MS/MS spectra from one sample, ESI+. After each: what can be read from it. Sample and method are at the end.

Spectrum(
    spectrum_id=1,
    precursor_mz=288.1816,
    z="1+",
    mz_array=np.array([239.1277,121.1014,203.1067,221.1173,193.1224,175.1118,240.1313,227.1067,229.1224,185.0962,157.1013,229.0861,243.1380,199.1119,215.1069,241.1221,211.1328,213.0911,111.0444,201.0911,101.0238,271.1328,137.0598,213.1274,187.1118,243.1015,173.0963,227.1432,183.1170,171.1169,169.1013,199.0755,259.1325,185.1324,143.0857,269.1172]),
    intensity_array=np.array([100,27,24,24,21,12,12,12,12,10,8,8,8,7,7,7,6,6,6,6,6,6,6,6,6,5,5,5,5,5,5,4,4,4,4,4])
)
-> Likely formula C14H22O5 ([M+NH4]+, ion C14H26NO5+). (p = 0.98). Observed at 6.9 min.
Assigned peaks: 101.0238: C4H5O3+; 111.0444: C6H7O2+; 121.1014: C9H13+; 137.0598: C8H9O2+; 143.0857: C11H11+; 157.1013: C12H13+; 169.1013: C13H13+; 171.1169: C13H15+; 173.0963: C12H13O+; 175.1118: C12H15O+; 185.0962: C13H13O+; 187.1118: C13H15O+; 193.1224: C12H17O2+ (loss of C2H9NO3); 199.1119: C14H15O+ (loss of H11NO4); 203.1067: C13H15O2+ (loss of CH11NO3); 211.1328: C12H19O3+ (loss of C2H7NO2); 221.1173: C13H17O3+ (loss of CH9NO2); 239.1277: C13H19O4+ (loss of CH7NO)

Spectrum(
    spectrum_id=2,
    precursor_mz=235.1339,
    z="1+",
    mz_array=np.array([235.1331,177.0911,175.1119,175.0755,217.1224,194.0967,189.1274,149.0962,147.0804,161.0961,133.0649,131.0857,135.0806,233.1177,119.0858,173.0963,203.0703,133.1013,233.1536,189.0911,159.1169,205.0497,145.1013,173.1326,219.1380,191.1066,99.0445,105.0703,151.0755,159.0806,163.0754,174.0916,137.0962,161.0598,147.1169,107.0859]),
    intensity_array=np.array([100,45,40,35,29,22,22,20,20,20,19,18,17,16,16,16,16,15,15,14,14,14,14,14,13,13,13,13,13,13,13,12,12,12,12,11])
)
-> Composition C14H19O3+; not identified further. (p = 1.00). Observed at 6.9 min.
Assigned peaks: 99.0445: C5H7O2+; 105.0703: C8H9+; 107.0859: C8H11+; 119.0858: C9H11+; 131.0857: C10H11+; 133.0649: C9H9O+; 133.1013: C10H13+; 135.0806: C9H11O+; 137.0962: C9H13O+ (loss of C5H6O2); 145.1013: C11H13+ (loss of C3H6O3); 147.0804: C10H11O+ (loss of C4H8O2); 147.1169: C11H15+ (loss of C3H4O3); 149.0962: C10H13O+ (loss of C4H6O2); 151.0755: C9H11O2+ (loss of C5H8O); 159.0806: C11H11O+ (loss of C3H8O2); 159.1169: C12H15+ (loss of C2H4O3); 161.0598: C10H9O2+ (loss of C4H10O); 161.0961: C11H13O+ (loss of C3H6O2); 163.0754: C10H11O2+ (loss of C4H8O); 173.0963: C12H13O+ (loss of C2H6O2); 173.1326: C13H17+ (loss of CH2O3); 175.0755: C11H11O2+ (loss of C3H8O); 175.1119: C12H15O+ (loss of C2H4O2); 177.0911: C11H13O2+ (loss of C3H6O); 189.0911: C12H13O2+ (loss of C2H6O); 189.1274: C13H17O+ (loss of CH2O2); 191.1066: C12H15O2+ (loss of C2H4O); 217.1224: C14H17O2+ (loss of H2O); 235.1331: C14H19O3+ (precursor)

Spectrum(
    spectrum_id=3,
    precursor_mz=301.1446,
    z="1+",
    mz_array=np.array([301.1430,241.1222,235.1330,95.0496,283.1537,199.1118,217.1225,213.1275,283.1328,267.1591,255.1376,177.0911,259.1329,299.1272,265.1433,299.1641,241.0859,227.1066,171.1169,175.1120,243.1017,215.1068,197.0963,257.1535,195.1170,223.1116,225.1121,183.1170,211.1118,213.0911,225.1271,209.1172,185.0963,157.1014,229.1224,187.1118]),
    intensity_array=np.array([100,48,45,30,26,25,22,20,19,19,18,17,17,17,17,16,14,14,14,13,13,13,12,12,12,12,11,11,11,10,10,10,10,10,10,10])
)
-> Composition C18H21O4+; not identified further. (p = 0.99). Observed at 6.9 min.
Assigned peaks: 95.0496: C6H7O+; 157.1014: C12H13+; 171.1169: C13H15+; 175.1120: C12H15O+; 177.0911: C11H13O2+; 183.1170: C14H15+; 185.0963: C13H13O+; 187.1118: C13H15O+; 195.1170: C15H15+; 197.0963: C14H13O+; 199.1118: C14H15O+; 209.1172: C12H17O3+ (loss of C6H4O); 211.1118: C15H15O+ (loss of C3H6O3); 213.0911: C14H13O2+ (loss of C4H8O2); 213.1275: C15H17O+ (loss of C3H4O3); 215.1068: C14H15O2+ (loss of C4H6O2); 217.1225: C14H17O2+ (loss of C4H4O2); 223.1116: C16H15O+ (loss of C2H6O3); 225.1121: C12H17O4+ (loss of C6H4); 225.1271: C16H17O+ (loss of C2H4O3); 227.1066: C15H15O2+ (loss of C3H6O2); 229.1224: C15H17O2+ (loss of C3H4O2); 235.1330: C14H19O3+ (loss of C4H2O); 241.0859: C15H13O3+ (loss of C3H8O); 241.1222: C16H17O2+ (loss of C2H4O2); 243.1017: C15H15O3+ (loss of C3H6O); 255.1376: C17H19O2+ (loss of CH2O2); 257.1535: C17H21O2+ (loss of CO2); 259.1329: C16H19O3+ (loss of C2H2O); 283.1328: C18H19O3+ (loss of H2O); 301.1430: C18H21O4+ (precursor)

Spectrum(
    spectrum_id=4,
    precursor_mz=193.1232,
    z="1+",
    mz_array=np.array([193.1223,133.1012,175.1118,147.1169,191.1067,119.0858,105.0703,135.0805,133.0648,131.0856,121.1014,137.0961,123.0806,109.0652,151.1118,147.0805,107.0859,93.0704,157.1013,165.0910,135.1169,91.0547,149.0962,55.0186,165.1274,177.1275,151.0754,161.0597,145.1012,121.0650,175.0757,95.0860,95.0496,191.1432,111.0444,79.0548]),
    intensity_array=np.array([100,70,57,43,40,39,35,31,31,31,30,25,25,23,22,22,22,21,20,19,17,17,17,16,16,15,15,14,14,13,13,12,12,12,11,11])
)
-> Composition C12H17O2+; not identified further. (p = 1.00) Possibly an in-source product of scan 1. Observed at 6.9 min.
Assigned peaks: 55.0186: C3H3O+; 79.0548: C6H7+; 91.0547: C7H7+; 93.0704: C7H9+; 95.0496: C6H7O+ (loss of C6H10O); 95.0860: C7H11+ (loss of C5H6O2); 105.0703: C8H9+ (loss of C4H8O2); 107.0859: C8H11+ (loss of C4H6O2); 109.0652: C7H9O+ (loss of C5H8O); 111.0444: C6H7O2+ (loss of C6H10); 119.0858: C9H11+ (loss of C3H6O2); 121.0650: C8H9O+ (loss of C4H8O); 121.1014: C9H13+ (loss of C3H4O2); 123.0806: C8H11O+ (loss of C4H6O); 131.0856: C10H11+ (loss of C2H6O2); 133.0648: C9H9O+ (loss of C3H8O); 133.1012: C10H13+ (loss of C2H4O2); 135.0805: C9H11O+ (loss of C3H6O); 135.1169: C10H15+ (loss of C2H2O2); 137.0961: C9H13O+ (loss of C3H4O); 145.1012: C11H13+ (loss of CH4O2); 147.0805: C10H11O+ (loss of C2H6O); 147.1169: C11H15+ (loss of CH2O2); 149.0962: C10H13O+ (loss of C2H4O); 151.0754: C9H11O2+ (loss of C3H6); 151.1118: C10H15O+ (loss of C2H2O); 157.1013: C12H13+ (loss of 2 H2O); 165.0910: C10H13O2+ (loss of C2H4); 165.1274: C11H17O+ (loss of CO); 175.1118: C12H15O+ (loss of H2O); 193.1223: C12H17O2+ (precursor)

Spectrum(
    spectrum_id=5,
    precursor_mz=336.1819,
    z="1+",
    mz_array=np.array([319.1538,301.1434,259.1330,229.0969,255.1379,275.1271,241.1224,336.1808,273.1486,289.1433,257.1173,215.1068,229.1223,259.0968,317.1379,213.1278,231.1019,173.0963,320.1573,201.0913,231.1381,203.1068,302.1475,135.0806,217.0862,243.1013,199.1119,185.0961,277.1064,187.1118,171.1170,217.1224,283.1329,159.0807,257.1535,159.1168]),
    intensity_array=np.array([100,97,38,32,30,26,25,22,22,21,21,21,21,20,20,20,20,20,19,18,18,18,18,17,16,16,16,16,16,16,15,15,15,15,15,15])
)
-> Likely formula C18H22O5 ([M+NH4]+, ion C18H26NO5+). (p = 0.99). Observed at 6.9 min.
Assigned peaks: 135.0806: C9H11O+; 159.0807: C11H11O+; 159.1168: C12H15+; 171.1170: C13H15+; 173.0963: C12H13O+; 185.0961: C13H13O+; 187.1118: C13H15O+; 199.1119: C14H15O+; 201.0913: C13H13O2+; 203.1068: C13H15O2+; 213.1278: C15H17O+; 215.1068: C14H15O2+; 217.0862: C13H13O3+; 217.1224: C14H17O2+; 229.1223: C15H17O2+; 231.1019: C14H15O3+; 231.1381: C15H19O2+; 241.1224: C16H17O2+ (loss of C2H9NO3); 243.1013: C15H15O3+ (loss of C3H11NO2); 255.1379: C17H19O2+ (loss of CH7NO3); 257.1173: C16H17O3+ (loss of C2H9NO2); 257.1535: C17H21O2+ (loss of CH5NO3); 259.0968: C15H15O4+ (loss of C3H11NO); 259.1330: C16H19O3+ (loss of C2H7NO2); 273.1486: C17H21O3+ (loss of CH5NO2); 283.1329: C18H19O3+ (loss of 2 H2O + NH3); 289.1433: C17H21O4+ (loss of CH5NO); 301.1434: C18H21O4+ (loss of H2O + NH3); 319.1538: C18H23O5+ (loss of NH3); 336.1808: C18H26NO5+ (precursor)

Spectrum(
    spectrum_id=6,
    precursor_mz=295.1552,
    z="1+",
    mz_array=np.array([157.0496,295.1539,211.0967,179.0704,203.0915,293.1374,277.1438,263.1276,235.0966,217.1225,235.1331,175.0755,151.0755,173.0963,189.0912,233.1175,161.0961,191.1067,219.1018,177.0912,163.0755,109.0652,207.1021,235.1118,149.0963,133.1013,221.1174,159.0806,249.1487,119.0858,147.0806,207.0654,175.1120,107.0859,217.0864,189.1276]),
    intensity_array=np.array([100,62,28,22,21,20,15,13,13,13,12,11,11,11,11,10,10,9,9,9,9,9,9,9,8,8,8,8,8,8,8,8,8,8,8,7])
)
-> Composition C16H23O5+; not identified further. (p = 0.98). Observed at 6.9 min.
Assigned peaks: 107.0859: C8H11+; 109.0652: C7H9O+; 119.0858: C9H11+; 133.1013: C10H13+; 147.0806: C10H11O+; 149.0963: C10H13O+; 151.0755: C9H11O2+; 157.0496: C7H9O4+; 159.0806: C11H11O+; 161.0961: C11H13O+; 163.0755: C10H11O2+; 173.0963: C12H13O+; 175.0755: C11H11O2+; 175.1120: C12H15O+; 177.0912: C11H13O2+; 179.0704: C10H11O3+; 189.0912: C12H13O2+; 189.1276: C13H17O+; 191.1067: C12H15O2+; 203.0915: C9H15O5+ (loss of C7H8); 207.0654: C11H11O4+ (loss of C5H12O); 207.1021: C12H15O3+ (loss of C4H8O2); 211.0967: C11H15O4+ (loss of C5H8O); 217.0864: C13H13O3+ (loss of C3H10O2); 217.1225: C14H17O2+ (loss of C2H6O3); 219.1018: C13H15O3+ (loss of C3H8O2); 221.1174: C13H17O3+ (loss of C3H6O2); 233.1175: C14H17O3+ (loss of C2H6O2); 235.0966: C13H15O4+ (loss of C3H8O); 235.1331: C14H19O3+ (loss of C2H4O2); 249.1487: C15H21O3+ (loss of CH2O2); 263.1276: C15H19O4+ (loss of CH4O); 277.1438: C16H21O4+ (loss of H2O); 295.1539: C16H23O5+ (precursor)

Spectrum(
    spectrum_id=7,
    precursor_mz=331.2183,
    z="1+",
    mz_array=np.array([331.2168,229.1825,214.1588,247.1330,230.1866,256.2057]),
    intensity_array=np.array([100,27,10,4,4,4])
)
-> Ion formula probably C23H27N2+. (p = 0.85). Observed at 6.9 min.
Assigned peaks: 214.1588: C15H20N+; 229.1825: C16H23N+•; 331.2168: C23H27N2+ (precursor)

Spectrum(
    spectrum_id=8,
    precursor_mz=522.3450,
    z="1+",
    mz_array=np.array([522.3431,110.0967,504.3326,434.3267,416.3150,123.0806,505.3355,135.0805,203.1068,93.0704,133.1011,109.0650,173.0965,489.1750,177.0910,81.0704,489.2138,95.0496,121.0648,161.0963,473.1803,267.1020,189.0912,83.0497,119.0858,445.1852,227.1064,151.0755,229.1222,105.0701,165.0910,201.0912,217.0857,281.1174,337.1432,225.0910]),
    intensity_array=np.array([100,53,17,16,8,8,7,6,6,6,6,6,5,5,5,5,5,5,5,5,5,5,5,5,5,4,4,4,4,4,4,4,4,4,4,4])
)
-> Ion formula probably C29H48NO7+. (p = 0.81). Observed at 7.0 min.
Assigned peaks: 81.0704: C6H9+; 83.0497: C5H7O+; 93.0704: C7H9+; 95.0496: C6H7O+; 105.0701: C8H9+; 109.0650: C7H9O+; 110.0967: C7H12N+; 119.0858: C9H11+; 121.0648: C8H9O+; 123.0806: C8H11O+; 133.1011: C10H13+; 135.0805: C9H11O+; 151.0755: C9H11O2+; 161.0963: C11H13O+; 165.0910: C10H13O2+; 173.0965: C12H13O+; 177.0910: C11H13O2+; 189.0912: C12H13O2+; 201.0912: C13H13O2+; 203.1068: C13H15O2+; 217.0857: C13H13O3+; 225.0910: C15H13O2+; 227.1064: C15H15O2+; 229.1222: C15H17O2+; 267.1020: C17H15O3+; 281.1174: C18H17O3+; 434.3267: C26H44NO4+ (loss of C3H4O3); 504.3326: C29H46NO6+ (loss of H2O); 522.3431: C29H48NO7+ (precursor)

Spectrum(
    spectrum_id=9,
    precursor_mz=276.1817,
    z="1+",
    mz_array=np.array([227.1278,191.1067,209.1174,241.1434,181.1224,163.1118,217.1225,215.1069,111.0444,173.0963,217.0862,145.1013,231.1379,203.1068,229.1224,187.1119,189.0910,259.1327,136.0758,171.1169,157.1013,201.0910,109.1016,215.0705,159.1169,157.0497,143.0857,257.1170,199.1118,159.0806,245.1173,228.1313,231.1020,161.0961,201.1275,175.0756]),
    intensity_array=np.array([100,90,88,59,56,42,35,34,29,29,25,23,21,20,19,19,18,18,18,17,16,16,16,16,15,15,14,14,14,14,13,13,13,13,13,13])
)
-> Likely formula C13H22O5 ([M+NH4]+, ion C13H26NO5+). (p = 0.99). Observed at 7.0 min.
Assigned peaks: 109.1016: C8H13+; 111.0444: C6H7O2+; 143.0857: C11H11+; 145.1013: C11H13+; 157.1013: C12H13+; 159.0806: C11H11O+; 159.1169: C12H15+; 161.0961: C11H13O+; 163.1118: C11H15O+; 173.0963: C12H13O+; 181.1224: C11H17O2+ (loss of C2H9NO3); 187.1119: C13H15O+ (loss of H11NO4); 191.1067: C12H15O2+ (loss of CH11NO3); 209.1174: C12H17O3+ (loss of CH9NO2); 227.1278: C12H19O4+ (loss of CH7NO); 241.1434: C13H21O4+ (loss of H2O + NH3)

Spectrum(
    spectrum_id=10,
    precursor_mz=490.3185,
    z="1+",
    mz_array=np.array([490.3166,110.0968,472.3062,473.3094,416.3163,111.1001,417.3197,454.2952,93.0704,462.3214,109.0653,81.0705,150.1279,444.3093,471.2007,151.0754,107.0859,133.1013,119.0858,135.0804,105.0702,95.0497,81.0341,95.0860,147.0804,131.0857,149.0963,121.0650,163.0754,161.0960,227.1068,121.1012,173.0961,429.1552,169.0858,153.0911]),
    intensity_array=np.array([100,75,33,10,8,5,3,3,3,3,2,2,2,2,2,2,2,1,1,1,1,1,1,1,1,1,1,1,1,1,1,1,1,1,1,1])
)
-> Composition C28H44NO6+; not identified further. (p = 1.00). Observed at 7.1 min.
Assigned peaks: 110.0968: C7H12N+; 416.3163: C26H42NO3+ (loss of C2H2O3); 472.3062: C28H42NO5+ (loss of H2O); 490.3166: C28H44NO6+ (precursor)

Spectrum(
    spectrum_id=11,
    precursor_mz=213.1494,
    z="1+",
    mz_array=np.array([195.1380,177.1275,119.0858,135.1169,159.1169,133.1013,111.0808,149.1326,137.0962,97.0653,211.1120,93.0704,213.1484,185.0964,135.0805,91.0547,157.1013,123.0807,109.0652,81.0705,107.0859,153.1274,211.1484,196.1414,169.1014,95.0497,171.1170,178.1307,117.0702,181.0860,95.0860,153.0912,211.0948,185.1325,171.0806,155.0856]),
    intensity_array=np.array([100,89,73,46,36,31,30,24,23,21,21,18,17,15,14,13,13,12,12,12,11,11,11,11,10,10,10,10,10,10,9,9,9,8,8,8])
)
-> Composition C12H21O3+; not identified further. (p = 1.00). Observed at 7.1 min.
Assigned peaks: 81.0705: C6H9+; 91.0547: C7H7+; 93.0704: C7H9+; 95.0497: C6H7O+; 95.0860: C7H11+; 97.0653: C6H9O+; 107.0859: C8H11+; 109.0652: C7H9O+; 111.0808: C7H11O+; 117.0702: C9H9+ (loss of C3H12O3); 119.0858: C9H11+ (loss of C3H10O3); 123.0807: C8H11O+ (loss of C4H10O2); 133.1013: C10H13+ (loss of C2H8O3); 135.0805: C9H11O+ (loss of C3H10O2); 135.1169: C10H15+ (loss of C2H6O3); 137.0962: C9H13O+ (loss of C3H8O2); 149.1326: C11H17+ (loss of CH2O2 + H2O); 153.0912: C9H13O2+ (loss of C3H8O); 153.1274: C10H17O+ (loss of C2H4O2); 159.1169: C12H15+ (loss of 3 H2O); 177.1275: C12H17O+ (loss of 2 H2O); 195.1380: C12H19O2+ (loss of H2O); 213.1484: C12H21O3+ (precursor)

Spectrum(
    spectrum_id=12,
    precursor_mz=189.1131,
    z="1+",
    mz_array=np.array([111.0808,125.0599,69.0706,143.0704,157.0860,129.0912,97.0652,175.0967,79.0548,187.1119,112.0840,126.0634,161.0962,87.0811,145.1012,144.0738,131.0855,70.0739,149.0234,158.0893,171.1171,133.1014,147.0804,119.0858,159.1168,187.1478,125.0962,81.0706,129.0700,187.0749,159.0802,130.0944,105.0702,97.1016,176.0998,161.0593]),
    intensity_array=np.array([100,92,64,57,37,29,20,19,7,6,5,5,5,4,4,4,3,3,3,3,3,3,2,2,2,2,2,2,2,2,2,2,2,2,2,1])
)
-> Likely formula C9H16O4 ([M+H]+, ion C9H17O4+). (p = 0.97). Observed at 7.1 min.
Assigned peaks: 69.0706: C5H9+; 79.0548: C6H7+; 87.0811: C5H11O+; 97.0652: C6H9O+ (loss of C3H8O3); 111.0808: C7H11O+ (loss of C2H6O3); 125.0599: C7H9O2+ (loss of C2H8O2); 129.0912: C7H13O2+ (loss of C2H4O2); 143.0704: C7H11O3+ (loss of C2H6O); 157.0860: C8H13O3+ (loss of CH4O); 175.0967: C8H15O4+ (loss of CH2)

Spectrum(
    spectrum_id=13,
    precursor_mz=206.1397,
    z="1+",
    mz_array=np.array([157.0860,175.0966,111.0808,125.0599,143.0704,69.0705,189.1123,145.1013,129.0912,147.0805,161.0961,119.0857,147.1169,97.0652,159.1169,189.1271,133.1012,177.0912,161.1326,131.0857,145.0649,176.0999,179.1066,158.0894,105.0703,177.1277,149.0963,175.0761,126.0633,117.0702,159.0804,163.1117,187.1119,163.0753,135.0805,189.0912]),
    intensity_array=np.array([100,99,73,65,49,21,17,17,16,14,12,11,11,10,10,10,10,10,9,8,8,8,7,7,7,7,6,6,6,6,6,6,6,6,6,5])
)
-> Likely formula C9H16O4 ([M+NH4]+, ion C9H20NO4+). (p = 0.91). Observed at 7.1 min.
Ranked candidates for C9H16O4 [M+NH4]+: Dimethyl pimelate, COC(=O)CCCCCC(=O)OC (0.07); Azelaic acid, O=C(O)CCCCCCCC(=O)O (0.04); dimethyl 2-butylpropanedioate, CCCCC(C(=O)OC)C(=O)OC (0.03); none of these (0.86)
Assigned peaks: 69.0705: C5H9+; 97.0652: C6H9O+; 105.0703: C8H9+; 111.0808: C7H11O+ (loss of C2H9NO3); 117.0702: C9H9+ (loss of H11NO4); 125.0599: C7H9O2+ (loss of C2H11NO2); 129.0912: C7H13O2+ (loss of C2H7NO2); 135.0805: C9H11O+ (loss of H9NO3); 143.0704: C7H11O3+ (loss of C2H9NO); 157.0860: C8H13O3+ (loss of CH7NO); 175.0966: C8H15O4+ (loss of CH5N); 189.1123: C9H17O4+ (loss of NH3)

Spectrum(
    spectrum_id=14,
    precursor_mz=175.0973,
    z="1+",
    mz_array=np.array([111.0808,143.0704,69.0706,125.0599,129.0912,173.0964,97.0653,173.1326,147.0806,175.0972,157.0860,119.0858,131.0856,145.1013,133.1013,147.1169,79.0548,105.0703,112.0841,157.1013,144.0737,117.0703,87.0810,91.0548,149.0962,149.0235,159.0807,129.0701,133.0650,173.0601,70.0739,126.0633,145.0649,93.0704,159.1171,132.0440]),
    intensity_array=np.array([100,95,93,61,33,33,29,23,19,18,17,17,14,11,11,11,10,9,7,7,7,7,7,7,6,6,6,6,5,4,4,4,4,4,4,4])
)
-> Composition C8H15O4+; not identified further. Possibly formed in the source. (p = 1.00). Observed at 7.1 min.
Assigned peaks: 69.0706: C5H9+; 79.0548: C6H7+ (loss of C2H8O4); 87.0810: C5H11O+ (loss of C3H4O3); 91.0548: C7H7+ (loss of CH8O4); 93.0704: C7H9+ (loss of CH6O4); 97.0653: C6H9O+ (loss of C2H6O3); 111.0808: C7H11O+ (loss of CH2O2 + H2O); 125.0599: C7H9O2+ (loss of CH6O2); 129.0912: C7H13O2+ (loss of CH2O2); 143.0704: C7H11O3+ (loss of CH4O); 157.0860: C8H13O3+ (loss of H2O); 175.0972: C8H15O4+ (precursor)

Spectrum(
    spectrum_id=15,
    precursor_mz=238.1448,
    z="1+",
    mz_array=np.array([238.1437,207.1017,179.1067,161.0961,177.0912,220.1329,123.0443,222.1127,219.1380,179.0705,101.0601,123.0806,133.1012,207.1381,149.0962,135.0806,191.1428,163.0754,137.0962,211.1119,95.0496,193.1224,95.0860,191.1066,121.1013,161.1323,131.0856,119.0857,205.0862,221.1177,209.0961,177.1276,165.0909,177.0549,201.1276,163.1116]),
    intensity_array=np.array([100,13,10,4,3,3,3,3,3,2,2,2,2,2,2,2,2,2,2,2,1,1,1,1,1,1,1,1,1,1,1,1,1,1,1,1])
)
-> Composition C13H20NO3+; not identified further. (p = 0.99). Observed at 7.1 min.
Assigned peaks: 95.0496: C6H7O+; 95.0860: C7H11+; 101.0601: C5H9O2+; 119.0857: C9H11+; 121.1013: C9H13+; 123.0443: C7H7O2+; 123.0806: C8H11O+; 131.0856: C10H11+; 133.1012: C10H13+; 135.0806: C9H11O+; 137.0962: C9H13O+; 149.0962: C10H13O+ (loss of C3H7NO2); 161.0961: C11H13O+ (loss of C2H7NO2); 161.1323: C12H17+ (loss of CH3NO3); 163.0754: C10H11O2+ (loss of C3H9NO); 163.1116: C11H15O+ (loss of C2H5NO2); 165.0909: C10H13O2+ (loss of C3H7NO); 177.0912: C11H13O2+ (loss of C2H7NO); 177.1276: C12H17O+ (loss of CH3NO2); 179.0705: C10H11O3+ (loss of C3H9N); 179.1067: C11H15O2+ (loss of C2H5NO); 191.1066: C12H15O2+ (loss of CH5NO); 193.1224: C12H17O2+ (loss of CH3NO); 207.1017: C12H15O3+ (loss of CH5N); 220.1329: C13H18NO2+ (loss of H2O); 221.1177: C13H17O3+ (loss of NH3); 222.1127: C12H16NO3+ (loss of CH4); 238.1437: C13H20NO3+ (precursor)

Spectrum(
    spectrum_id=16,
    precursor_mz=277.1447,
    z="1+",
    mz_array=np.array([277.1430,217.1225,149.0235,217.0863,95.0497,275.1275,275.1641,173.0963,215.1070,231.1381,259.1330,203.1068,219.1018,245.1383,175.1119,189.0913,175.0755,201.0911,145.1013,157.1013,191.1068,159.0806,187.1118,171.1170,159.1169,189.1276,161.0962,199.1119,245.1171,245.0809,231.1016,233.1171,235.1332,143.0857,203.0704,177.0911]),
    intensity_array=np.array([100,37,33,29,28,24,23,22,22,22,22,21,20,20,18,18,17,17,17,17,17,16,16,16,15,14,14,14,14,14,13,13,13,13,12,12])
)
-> Composition C16H21O4+; not identified further. (p = 1.00). Observed at 7.1 min.
Assigned peaks: 95.0497: C6H7O+; 143.0857: C11H11+; 145.1013: C11H13+; 149.0235: C8H5O3+; 157.1013: C12H13+; 159.0806: C11H11O+; 159.1169: C12H15+; 161.0962: C11H13O+; 171.1170: C13H15+; 173.0963: C12H13O+; 175.0755: C11H11O2+; 175.1119: C12H15O+; 177.0911: C11H13O2+; 187.1118: C13H15O+ (loss of C3H6O3); 189.0913: C12H13O2+ (loss of C4H8O2); 189.1276: C13H17O+ (loss of C3H4O3); 191.1068: C12H15O2+ (loss of C4H6O2); 199.1119: C14H15O+ (loss of C2H6O3); 201.0911: C13H13O2+ (loss of C3H8O2); 203.0704: C12H11O3+ (loss of C4H10O); 203.1068: C13H15O2+ (loss of C3H6O2); 215.1070: C14H15O2+ (loss of C2H6O2); 217.0863: C13H13O3+ (loss of C3H8O); 217.1225: C14H17O2+ (loss of C2H4O2); 219.1018: C13H15O3+ (loss of C3H6O); 231.1016: C14H15O3+ (loss of C2H6O); 231.1381: C15H19O2+ (loss of CH2O2); 233.1171: C14H17O3+ (loss of C2H4O); 235.1332: C14H19O3+ (loss of C2H2O); 245.1171: C15H17O3+ (loss of CH4O); 259.1330: C16H19O3+ (loss of H2O); 277.1430: C16H21O4+ (precursor)

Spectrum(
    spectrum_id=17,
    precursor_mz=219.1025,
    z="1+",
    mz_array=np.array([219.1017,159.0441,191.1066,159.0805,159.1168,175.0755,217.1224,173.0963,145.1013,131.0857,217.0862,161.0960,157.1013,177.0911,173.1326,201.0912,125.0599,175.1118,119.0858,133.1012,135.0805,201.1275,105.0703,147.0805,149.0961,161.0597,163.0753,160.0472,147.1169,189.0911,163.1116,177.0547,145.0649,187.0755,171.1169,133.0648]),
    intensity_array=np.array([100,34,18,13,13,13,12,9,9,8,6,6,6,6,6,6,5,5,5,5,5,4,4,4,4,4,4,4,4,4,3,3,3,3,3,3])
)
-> Composition C13H15O3+; not identified further. (p = 1.00) May be an in-source fragment of scan 16. Observed at 7.1 min.
Assigned peaks: 105.0703: C8H9+; 119.0858: C9H11+; 125.0599: C7H9O2+ (loss of C6H6O); 131.0857: C10H11+ (loss of C3H4O3); 133.0648: C9H9O+ (loss of C4H6O2); 133.1012: C10H13+ (loss of C3H2O3); 135.0805: C9H11O+ (loss of C4H4O2); 145.0649: C10H9O+ (loss of C3H6O2); 145.1013: C11H13+ (loss of C2H2O3); 147.0805: C10H11O+ (loss of C3H4O2); 147.1169: C11H15+ (loss of C2O3); 149.0961: C10H13O+ (loss of C3H2O2); 157.1013: C12H13+ (loss of CH2O3); 159.0441: C10H7O2+ (loss of C3H8O); 159.0805: C11H11O+ (loss of C2H4O2); 161.0597: C10H9O2+ (loss of C3H6O); 161.0960: C11H13O+ (loss of C2H2O2); 163.0753: C10H11O2+ (loss of C3H4O); 163.1116: C11H15O+ (loss of C2O2); 173.0963: C12H13O+ (loss of CH2O2); 175.0755: C11H11O2+ (loss of C2H4O); 175.1118: C12H15O+ (loss of CO2); 177.0547: C10H9O3+ (loss of C3H6); 177.0911: C11H13O2+ (loss of C2H2O); 187.0755: C12H11O2+ (loss of CH4O); 189.0911: C12H13O2+ (loss of CH2O); 191.1066: C12H15O2+ (loss of CO); 201.0912: C13H13O2+ (loss of H2O); 219.1017: C13H15O3+ (precursor)

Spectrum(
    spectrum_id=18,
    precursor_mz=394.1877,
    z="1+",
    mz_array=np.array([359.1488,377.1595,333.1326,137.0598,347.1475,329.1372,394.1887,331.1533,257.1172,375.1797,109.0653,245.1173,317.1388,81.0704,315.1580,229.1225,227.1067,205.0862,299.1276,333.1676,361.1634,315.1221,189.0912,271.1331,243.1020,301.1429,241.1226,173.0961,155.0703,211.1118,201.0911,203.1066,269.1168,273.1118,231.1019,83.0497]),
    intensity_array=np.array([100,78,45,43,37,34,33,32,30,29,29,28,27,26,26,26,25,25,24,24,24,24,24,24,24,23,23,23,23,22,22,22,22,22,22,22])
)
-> Likely formula C20H24O7 ([M+NH4]+, ion C20H28NO7+). (p = 0.98). Observed at 7.1 min.
Assigned peaks: 81.0704: C6H9+; 83.0497: C5H7O+; 109.0653: C7H9O+; 137.0598: C8H9O2+; 155.0703: C8H11O3+; 173.0961: C12H13O+; 189.0912: C12H13O2+; 201.0911: C13H13O2+; 203.1066: C13H15O2+; 205.0862: C12H13O3+; 211.1118: C15H15O+; 227.1067: C15H15O2+; 229.1225: C15H17O2+; 231.1019: C14H15O3+; 241.1226: C16H17O2+; 243.1020: C15H15O3+; 245.1173: C15H17O3+; 257.1172: C16H17O3+; 269.1168: C17H17O3+; 271.1331: C17H19O3+; 273.1118: C16H17O4+; 299.1276: C18H19O4+ (loss of C2H9NO3); 301.1429: C18H21O4+ (loss of C2H7NO3); 315.1221: C18H19O5+ (loss of C2H9NO2); 317.1388: C18H21O5+ (loss of C2H7NO2); 333.1326: C18H21O6+ (loss of C2H7NO); 359.1488: C20H23O6+ (loss of H2O + NH3); 377.1595: C20H25O7+ (loss of NH3); 394.1887: C20H28NO7+ (precursor)

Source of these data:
Listed for the study as a whole: Synechococcus, environmental samples
MS platform: Q Exactive HF-X
Preparation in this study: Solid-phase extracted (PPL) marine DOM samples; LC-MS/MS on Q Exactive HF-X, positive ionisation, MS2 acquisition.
Method: positive mode, MS2, Q Exactive HF-X
Dataset: DOM Interlab-LCMS 2021 - lab 18
Tags: DOM, Interlab LCMS
